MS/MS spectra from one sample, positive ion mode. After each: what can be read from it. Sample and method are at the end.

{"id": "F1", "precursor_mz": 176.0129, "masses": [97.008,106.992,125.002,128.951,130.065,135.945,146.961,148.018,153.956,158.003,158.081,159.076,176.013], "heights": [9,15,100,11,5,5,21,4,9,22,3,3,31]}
Not annotated. RT = 260 s

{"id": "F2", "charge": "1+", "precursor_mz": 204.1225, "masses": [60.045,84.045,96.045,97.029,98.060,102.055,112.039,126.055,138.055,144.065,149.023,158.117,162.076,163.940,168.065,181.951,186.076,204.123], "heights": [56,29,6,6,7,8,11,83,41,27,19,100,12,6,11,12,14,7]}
The ion is C9H18NO4+. Class: Carboxylic acids and derivatives. Estimated probability 1.00. RT = 261 s.
Fragment ions: 204.123: C9H18NO4+ (precursor); 162.076: C6H12NO4+ (loss of C3H6); 158.117: C8H16NO2+ (loss of CH2O2); 144.065: C6H10NO3+ (loss of C3H8O); 138.055: C7H8NO2+ (loss of C2H10O2); 126.055: C6H8NO2+ (loss of C3H10O2); 112.039: C5H6NO2+ (loss of C4H12O2); 102.055: C4H8NO2+; 98.060: C5H8NO+; 97.029: C5H5O2+; 96.045: C5H6NO+; 84.045: C4H6NO+; 60.045: C2H6NO+

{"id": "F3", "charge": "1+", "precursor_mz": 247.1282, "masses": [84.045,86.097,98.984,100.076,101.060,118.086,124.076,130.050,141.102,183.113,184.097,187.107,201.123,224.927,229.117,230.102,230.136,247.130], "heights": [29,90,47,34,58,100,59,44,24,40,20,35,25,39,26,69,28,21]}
Ion C10H19N2O5+, likely [M+H]+ of C10H18N2O5; structure open. Class: Carboxylic acids and derivatives. Estimated probability 0.91. RT = 261 s.
Fragment ions: 247.130: C10H19N2O5+ (precursor); 230.102: C10H16NO5+ (loss of NH3); 201.123: C9H17N2O3+ (loss of CH2O2); 187.107: C8H15N2O3+ (loss of C2H4O2); 184.097: C9H14NO3+ (loss of CH5NO2); 183.113: C9H15N2O2+ (loss of CH2O2 + H2O); 141.102: C7H13N2O+; 130.050: C5H8NO3+; 124.076: C7H10NO+; 118.086: C5H12NO2+; 101.060: C5H9O2+; 100.076: C5H10NO+; 86.097: C5H12N+; 84.045: C4H6NO+
Structure candidates for C10H18N2O5 [M+H]+, most likely first: 2-(5-aminopentanoylamino)pentanedioic acid, NCCCCC(=O)NC(CCC(=O)O)C(=O)O 0.16; gamma-glutamylvaline, CC(C)C(NC(=O)CCC(N)C(=O)O)C(=O)O 0.08; not listed 0.76

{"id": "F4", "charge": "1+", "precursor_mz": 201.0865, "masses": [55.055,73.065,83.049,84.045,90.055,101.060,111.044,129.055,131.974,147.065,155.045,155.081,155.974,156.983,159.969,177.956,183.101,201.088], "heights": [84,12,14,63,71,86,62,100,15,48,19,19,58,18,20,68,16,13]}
The ion is C8H13N2O4+. Estimated probability 0.96. RT = 262 s.
Fragment ions: 201.088: C8H13N2O4+ (precursor); 155.081: C7H11N2O2+ (loss of CH2O2); 155.045: C6H7N2O3+ (loss of C2H6O); 147.065: C6H11O4+ (loss of C2H2N2); 129.055: C6H9O3+ (loss of C2H4N2O); 111.044: C6H7O2+ (loss of C2H6N2O2); 101.060: C5H9O2+; 90.055: C3H8NO2+; 84.045: C4H6NO+; 83.049: C5H7O+; 73.065: C4H9O+; 55.055: C4H7+

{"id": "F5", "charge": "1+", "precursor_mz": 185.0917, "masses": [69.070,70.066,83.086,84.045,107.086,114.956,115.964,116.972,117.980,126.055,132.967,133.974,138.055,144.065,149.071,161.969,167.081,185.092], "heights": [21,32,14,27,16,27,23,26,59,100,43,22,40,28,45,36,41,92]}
The ion is C8H13N2O3+. Estimated probability 0.92. RT = 262 s.
Fragment ions: 185.092: C8H13N2O3+ (precursor); 167.081: C8H11N2O2+ (loss of H2O); 149.071: C8H9N2O+ (loss of 2 H2O); 144.065: C6H10NO3+ (loss of C2H3N); 138.055: C7H8NO2+ (loss of CH5NO); 126.055: C6H8NO2+ (loss of C2H5NO); 84.045: C4H6NO+; 83.086: C6H11+; 70.066: C4H8N+; 69.070: C5H9+

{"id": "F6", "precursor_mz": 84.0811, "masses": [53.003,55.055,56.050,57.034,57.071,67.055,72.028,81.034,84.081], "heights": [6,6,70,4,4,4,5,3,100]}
No annotation. RT = 262 s

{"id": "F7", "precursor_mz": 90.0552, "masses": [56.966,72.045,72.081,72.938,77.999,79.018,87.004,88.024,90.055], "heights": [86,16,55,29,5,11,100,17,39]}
Unassigned. RT = 265 s

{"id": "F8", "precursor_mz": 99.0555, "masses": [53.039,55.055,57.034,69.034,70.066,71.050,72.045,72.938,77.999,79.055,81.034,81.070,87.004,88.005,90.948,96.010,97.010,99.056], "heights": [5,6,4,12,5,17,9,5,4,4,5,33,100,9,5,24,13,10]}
Unknown. RT = 266 s

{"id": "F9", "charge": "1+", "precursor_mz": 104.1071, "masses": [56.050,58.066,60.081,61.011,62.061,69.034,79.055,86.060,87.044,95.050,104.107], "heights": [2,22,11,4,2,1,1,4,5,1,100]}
C5H14NO, seen as [M]+; assigned to Choline, C[N+](C)(C)CCO. Estimated probability 0.94. RT = 267 s.
Fragment ions: 104.107: C5H14NO+ (precursor); 62.061: C2H8NO+ (loss of C3H6); 60.081: C3H10N+ protonated trimethylamine; 58.066: C3H8N+ dimethyliminium; 56.050: C3H6N+ (loss of C2H8O)
Structure candidates for C5H14NO [M]+, most likely first: Choline, C[N+](C)(C)CCO 0.94; not listed 0.06

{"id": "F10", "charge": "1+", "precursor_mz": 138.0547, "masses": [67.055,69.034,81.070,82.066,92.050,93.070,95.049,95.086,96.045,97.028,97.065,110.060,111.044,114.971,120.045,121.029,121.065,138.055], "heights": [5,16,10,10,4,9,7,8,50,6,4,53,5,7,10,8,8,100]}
The ion is C7H8NO2+. Estimated probability 0.97. RT = 268 s.
Fragment ions: 138.055: C7H8NO2+ (precursor); 121.029: C7H5O2+ (loss of NH3); 120.045: C7H6NO+ (loss of H2O); 111.044: C6H7O2+ (loss of HCN); 110.060: C6H8NO+ (loss of CO); 97.028: C5H5O2+ (loss of C2H3N); 96.045: C5H6NO+ (loss of C2H2O); 95.049: C6H7O+ (loss of HNCO); 92.050: C6H6N+ (loss of CH2O2); 82.066: C5H8N+ (loss of C2O2); 69.034: C4H5O+ (loss of C3H3NO); 67.055: C5H7+ (loss of C2HNO2)

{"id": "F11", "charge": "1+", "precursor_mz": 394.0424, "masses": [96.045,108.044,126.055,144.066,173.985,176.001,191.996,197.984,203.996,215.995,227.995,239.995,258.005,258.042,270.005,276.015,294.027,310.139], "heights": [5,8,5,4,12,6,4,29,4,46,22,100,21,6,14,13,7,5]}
Unknown. RT = 269 s

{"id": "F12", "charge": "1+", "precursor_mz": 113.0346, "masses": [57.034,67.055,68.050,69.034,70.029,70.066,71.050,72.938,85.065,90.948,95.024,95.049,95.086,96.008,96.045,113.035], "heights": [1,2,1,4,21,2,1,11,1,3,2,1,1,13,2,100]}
Ion C4H5N2O2+, likely [M+H]+ of C4H4N2O2; structure open. Estimated probability 0.97. RT = 270 s.
Fragment ions: 113.035: C4H5N2O2+ (precursor); 96.008: C4H2NO2+ (loss of NH3); 95.024: C4H3N2O+ (loss of H2O); 70.029: C3H4NO+ (loss of HNCO); 57.034: C3H5O+ (loss of CN2O)
Structure candidates for C4H4N2O2 [M+H]+, most likely first: Uracil, O=c1cc[nH]c(=O)[nH]1 0.42; not listed 0.58

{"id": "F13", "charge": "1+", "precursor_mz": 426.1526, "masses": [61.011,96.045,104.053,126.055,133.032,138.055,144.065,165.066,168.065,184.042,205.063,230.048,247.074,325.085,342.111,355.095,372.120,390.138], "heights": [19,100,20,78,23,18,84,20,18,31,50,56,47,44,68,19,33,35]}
Ion C15H28N3O9S+, likely [M+H]+ of C15H27N3O9S; structure open. Estimated probability 0.94. RT = 270 s.
Fragment ions: 355.095: C15H19N2O6S+ (loss of H9NO3); 342.111: C14H20N3O5S+ (loss of CH8O4); 325.085: C14H17N2O5S+; 247.074: C9H15N2O4S+; 230.048: C9H12NO4S+; 184.042: C8H10NO2S+; 168.065: C8H10NO3+; 165.066: C8H9N2O2+; 144.065: C6H10NO3+; 138.055: C7H8NO2+; 133.032: C5H9O2S+; 126.055: C6H8NO2+; 104.053: C4H10NS+; 96.045: C5H6NO+; 61.011: C2H5S+

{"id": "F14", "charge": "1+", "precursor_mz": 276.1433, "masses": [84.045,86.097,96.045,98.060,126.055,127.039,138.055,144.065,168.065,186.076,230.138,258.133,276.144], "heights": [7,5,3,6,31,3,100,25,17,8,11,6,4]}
The ion is C12H22NO6+. Estimated probability 1.00. RT = 271 s.
Fragment ions: 276.144: C12H22NO6+ (precursor); 258.133: C12H20NO5+ (loss of H2O); 230.138: C11H20NO4+ (loss of CH2O2); 186.076: C8H12NO4+ (loss of C4H10O2); 144.065: C6H10NO3+; 138.055: C7H8NO2+; 126.055: C6H8NO2+; 98.060: C5H8NO+; 86.097: C5H12N+; 84.045: C4H6NO+
Structure candidates, most likely first: CC(=O)NC1C(OC2CCC2)OC(CO)C(O)C1O as [M+H]+ 0.18; CC(C)CC(NC(C=O)C(O)C(O)C(O)CO)C(=O)O as [M+H-H2O]+ 0.09; not listed 0.73

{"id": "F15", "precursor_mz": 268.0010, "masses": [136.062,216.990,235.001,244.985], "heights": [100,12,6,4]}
No annotation. RT = 273 s

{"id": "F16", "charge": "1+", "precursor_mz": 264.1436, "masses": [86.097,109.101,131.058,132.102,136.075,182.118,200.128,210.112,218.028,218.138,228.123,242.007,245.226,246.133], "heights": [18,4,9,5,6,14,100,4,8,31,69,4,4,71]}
Level 3: related to the [M+H]+ ion of a known compound, CC(C)CC(NC(C=O)C(O)C(O)C(O)CO)C(=O)O, with -CH2O (-30.0106 Da). 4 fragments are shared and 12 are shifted. Likely C11H21NO6, observed as [M+H]+. The formula is firmer than the structure. RT = 274 s.
Fragment ions: 246.133: C11H20NO5+ (loss of H2O); 228.123: C11H18NO4+ (loss of 2 H2O); 218.138: C10H20NO4+ (loss of CH2O2); 210.112: C11H16NO3+ (loss of 3 H2O); 200.128: C10H18NO3+ (loss of CH2O2 + H2O); 182.118: C10H16NO2+ (loss of CH6O4); 132.102: C6H14NO2+; 86.097: C5H12N+

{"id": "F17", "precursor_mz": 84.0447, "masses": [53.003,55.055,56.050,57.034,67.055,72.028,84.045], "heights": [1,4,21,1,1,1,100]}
Unassigned. RT = 275 s

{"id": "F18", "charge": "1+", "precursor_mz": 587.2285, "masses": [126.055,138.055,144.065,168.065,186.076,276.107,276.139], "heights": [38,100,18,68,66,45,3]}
The ion is C22H39N2O16+. Class: Organooxygen compounds. Estimated probability 1.00. RT = 277 s.
Fragment ions: 276.107: C11H18NO7+; 186.076: C8H12NO4+; 168.065: C8H10NO3+; 144.065: C6H10NO3+; 138.055: C7H8NO2+; 126.055: C6H8NO2+

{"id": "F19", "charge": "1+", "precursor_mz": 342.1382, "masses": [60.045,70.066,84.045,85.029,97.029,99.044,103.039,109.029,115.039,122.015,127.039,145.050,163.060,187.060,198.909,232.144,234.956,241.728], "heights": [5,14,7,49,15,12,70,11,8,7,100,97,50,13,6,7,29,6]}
Ion C12H24NO10+, likely [M+NH4]+ of C12H20O10; structure open. Estimated probability 0.94. RT = 278 s.
Fragment ions: 187.060: C8H11O5+; 163.060: C6H11O5+; 145.050: C6H9O4+; 127.039: C6H7O3+; 115.039: C5H7O3+; 109.029: C6H5O2+; 103.039: C4H7O3+; 99.044: C5H7O2+; 97.029: C5H5O2+; 85.029: C4H5O2+
Structure candidates for C12H20O10 [M+NH4]+, most likely first: bis-fructose 2',1:2,1'-dianhydride, OCC1OC2(COC3(CO2)OC(CO)C(O)C3O)C(O)C1O 0.11; OCC1OC(O)C(O)C(O)C1OC1OC2COC(C2O)C1O 0.10; OCC1OC2OCC3(OCC(O)C(O)C3O)OC2C(O)C1O 0.10; OCC1OC2OC3C(OC(CO)C(O)C3O)OC2C(O)C1O 0.10; OCC1OC2OCC3(OC(CO)C(O)C3O)OC2C(O)C1O 0.09; not listed 0.50

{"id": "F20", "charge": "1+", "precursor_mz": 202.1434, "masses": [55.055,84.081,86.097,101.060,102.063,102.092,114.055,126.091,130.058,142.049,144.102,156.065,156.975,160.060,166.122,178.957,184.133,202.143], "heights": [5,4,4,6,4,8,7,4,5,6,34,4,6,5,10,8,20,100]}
The ion is C10H20NO3+. Estimated probability 0.96. RT = 278 s.
Fragment ions: 202.143: C10H20NO3+ (precursor); 184.133: C10H18NO2+ (loss of H2O); 166.122: C10H16NO+ (loss of 2 H2O); 144.102: C7H14NO2+ (loss of C3H6O); 126.091: C7H12NO+ (loss of C3H8O2); 114.055: C5H8NO2+ (loss of C5H12O); 102.092: C5H12NO+; 101.060: C5H9O2+; 86.097: C5H12N+; 84.081: C5H10N+; 55.055: C4H7+

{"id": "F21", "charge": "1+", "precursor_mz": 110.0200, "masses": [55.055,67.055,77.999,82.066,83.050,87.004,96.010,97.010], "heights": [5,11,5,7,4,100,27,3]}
Unassigned. RT = 279 s

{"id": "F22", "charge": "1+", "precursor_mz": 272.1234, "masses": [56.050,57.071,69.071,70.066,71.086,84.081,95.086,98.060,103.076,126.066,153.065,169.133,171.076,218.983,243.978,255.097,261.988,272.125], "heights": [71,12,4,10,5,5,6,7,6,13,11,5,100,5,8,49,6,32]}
The ion is C11H18N3O5+. Class: Carboxylic acids and derivatives. Estimated probability 0.99. RT = 280 s.
Fragment ions: 272.125: C11H18N3O5+ (precursor); 255.097: C11H15N2O5+ (loss of NH3); 171.076: C7H11N2O3+; 169.133: C9H17N2O+; 153.065: C7H9N2O2+; 126.066: C5H8N3O+; 103.076: C5H11O2+; 98.060: C5H8NO+; 95.086: C7H11+; 84.081: C5H10N+; 71.086: C5H11+; 70.066: C4H8N+; 69.071: C5H9+; 57.071: C4H9+; 56.050: C3H6N+

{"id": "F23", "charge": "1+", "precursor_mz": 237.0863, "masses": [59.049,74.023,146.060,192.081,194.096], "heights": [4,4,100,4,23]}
The ion is C11H13N2O4+. Estimated probability 0.99. RT = 280 s.
Fragment ions: 146.060: C9H8NO+ (loss of C2H5NO3); 74.023: C2H4NO2+; 59.049: C3H7O+
Structure candidates for C11H12N2O4 [M+H]+, most likely first: 3-(3-hydroxy-2-oxo-2,3-dihydro-1H-indol-3-yl)-alanine, NC(CC1(O)C(=O)Nc2ccccc21)C(=O)O 0.17; O=C(O)C(Cc1c[nH]c2ccc(O)cc12)NO 0.06; Formylkynurenine, NC(CC(=O)c1ccccc1NC=O)C(=O)O 0.04; not listed 0.73

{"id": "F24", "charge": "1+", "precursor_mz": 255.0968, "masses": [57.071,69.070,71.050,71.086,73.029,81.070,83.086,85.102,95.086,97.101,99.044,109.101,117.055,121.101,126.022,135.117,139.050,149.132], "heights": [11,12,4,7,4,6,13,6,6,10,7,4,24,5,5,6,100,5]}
The ion is C11H15N2O5+. Estimated probability 0.99. RT = 280 s.
Fragment ions: 139.050: C6H7N2O2+; 135.117: C10H15+; 121.101: C9H13+; 117.055: C5H9O3+; 109.101: C8H13+; 99.044: C5H7O2+; 97.101: C7H13+; 95.086: C7H11+; 83.086: C6H11+; 81.070: C6H9+; 71.086: C5H11+; 69.070: C5H9+; 57.071: C4H9+

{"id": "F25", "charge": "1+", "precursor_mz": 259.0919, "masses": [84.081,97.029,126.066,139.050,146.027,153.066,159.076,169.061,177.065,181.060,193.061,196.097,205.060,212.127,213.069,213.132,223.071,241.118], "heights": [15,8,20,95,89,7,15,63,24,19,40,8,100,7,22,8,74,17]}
Ion C10H15N2O6+, likely [M+H]+ of C10H14N2O6; structure open. Estimated probability 0.99. RT = 281 s.
Fragment ions: 223.071: C10H11N2O4+ (loss of 2 H2O); 205.060: C10H9N2O3+ (loss of 3 H2O); 193.061: C9H9N2O3+ (loss of CH6O3); 181.060: C8H9N2O3+ (loss of C2H6O3); 177.065: C9H9N2O2+ (loss of CH6O4); 169.061: C7H9N2O3+ (loss of C3H6O3); 159.076: C6H11N2O3+; 153.066: C7H9N2O2+; 139.050: C6H7N2O2+; 97.029: C5H5O2+; 84.081: C5H10N+
Structure candidates for C10H14N2O6 [M+H]+, most likely first: 1-Methylpseudouridine, Cn1cc(C2OC(CO)C(O)C2O)c(=O)[nH]c1=O 0.18; Cn1c(=O)[nH]cc(C2OC(CO)C(O)C2O)c1=O 0.14; not listed 0.68

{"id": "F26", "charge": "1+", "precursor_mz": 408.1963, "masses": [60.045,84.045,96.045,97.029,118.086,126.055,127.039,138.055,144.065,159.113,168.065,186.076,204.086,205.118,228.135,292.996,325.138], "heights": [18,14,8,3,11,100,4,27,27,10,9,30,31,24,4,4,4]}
Ion C16H30N3O9+, likely [M+H]+ of C16H29N3O9; structure open. Class: Organooxygen compounds. Estimated probability 0.98. RT = 281 s.
Fragment ions: 205.118: C8H17N2O4+; 204.086: C8H14NO5+; 186.076: C8H12NO4+; 168.065: C8H10NO3+; 159.113: C7H15N2O2+; 144.065: C6H10NO3+; 138.055: C7H8NO2+; 126.055: C6H8NO2+; 118.086: C5H12NO2+; 96.045: C5H6NO+; 84.045: C4H6NO+; 60.045: C2H6NO+
Structure candidates for C16H29N3O9 [M+H]+, most likely first: CC(=O)NC1C(OCC(N)C(=O)NC(C(=O)O)C(C)C)OC(CO)C(O)C1O (in silico) 0.20; not listed 0.80

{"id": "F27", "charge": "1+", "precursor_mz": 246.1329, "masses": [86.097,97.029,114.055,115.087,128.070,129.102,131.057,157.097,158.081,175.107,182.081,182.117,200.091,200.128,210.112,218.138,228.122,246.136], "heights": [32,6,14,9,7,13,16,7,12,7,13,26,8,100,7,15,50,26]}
The ion is C11H20NO5+. Class: Carboxylic acids and derivatives. Estimated probability 0.99. RT = 282 s.
Fragment ions: 246.136: C11H20NO5+ (precursor); 218.138: C10H20NO4+ (loss of CO); 210.112: C11H16NO3+ (loss of 2 H2O); 200.128: C10H18NO3+ (loss of CH2O2); 200.091: C9H14NO4+ (loss of C2H6O); 182.117: C10H16NO2+ (loss of CH2O2 + H2O); 182.081: C9H12NO3+ (loss of C2H8O2); 158.081: C7H12NO3+ (loss of C4H8O2); 128.070: C6H10NO2+; 114.055: C5H8NO2+; 97.029: C5H5O2+; 86.097: C5H12N+

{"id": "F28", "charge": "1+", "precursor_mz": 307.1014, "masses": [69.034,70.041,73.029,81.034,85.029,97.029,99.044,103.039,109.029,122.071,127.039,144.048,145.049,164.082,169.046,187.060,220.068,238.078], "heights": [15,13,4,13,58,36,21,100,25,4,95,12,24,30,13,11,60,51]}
The ion is C12H19O9+. Estimated probability 1.00. RT = 282 s.
Fragment ions: 187.060: C8H11O5+; 145.049: C6H9O4+; 127.039: C6H7O3+; 109.029: C6H5O2+; 103.039: C4H7O3+; 99.044: C5H7O2+; 97.029: C5H5O2+; 85.029: C4H5O2+; 81.034: C5H5O+; 73.029: C3H5O2+; 69.034: C4H5O+
Structure candidates, most likely first: CC(O)(CC(=O)O)CC(=O)OCC1OC(O)C(O)C(O)C1O as [M+H-H2O]+ 0.30; OCC1=CC(O)C(O)C(OC2C(CO)OC(O)C(O)C2O)O1 as [M+H-H2O]+ 0.04; CC(=O)OCC1OC(OC2COC(=O)C2)C(O)C(O)C1O as [M+H]+ (in silico) 0.04; not listed 0.62

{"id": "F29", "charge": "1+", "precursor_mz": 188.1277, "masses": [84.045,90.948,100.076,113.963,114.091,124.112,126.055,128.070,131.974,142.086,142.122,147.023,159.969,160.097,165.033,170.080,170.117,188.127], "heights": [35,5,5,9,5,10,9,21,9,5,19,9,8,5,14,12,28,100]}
Ion C9H18NO3+, likely [M+H]+ of C9H17NO3; structure open. Estimated probability 0.80. RT = 283 s.
Fragment ions: 188.127: C9H18NO3+ (precursor); 170.117: C9H16NO2+ (loss of H2O); 160.097: C7H14NO3+ (loss of C2H4); 142.122: C8H16NO+ (loss of CH2O2); 142.086: C7H12NO2+ (loss of C2H6O); 128.070: C6H10NO2+ (loss of C3H8O); 126.055: C6H8NO2+ (loss of C3H10O); 124.112: C8H14N+ (loss of CH2O2 + H2O); 114.091: C6H12NO+ (loss of C3H6O2); 100.076: C5H10NO+ (loss of C4H8O2); 84.045: C4H6NO+

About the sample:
Sample origin: Mus musculus
Study design: Study of the effect of hyperoside (hyperin) on lipid metabolism in high-fat diet fed mice, using a multi-omics strategy including metabolomics, transcriptomics and gut flora analysis.
Treatment: high-fat diet
Data set: The effect of Hyperoside in High-fat Fed mus on Metabolism
Keywords: hyperin, intestinal flora, transcriptomics, metabolomics
Repository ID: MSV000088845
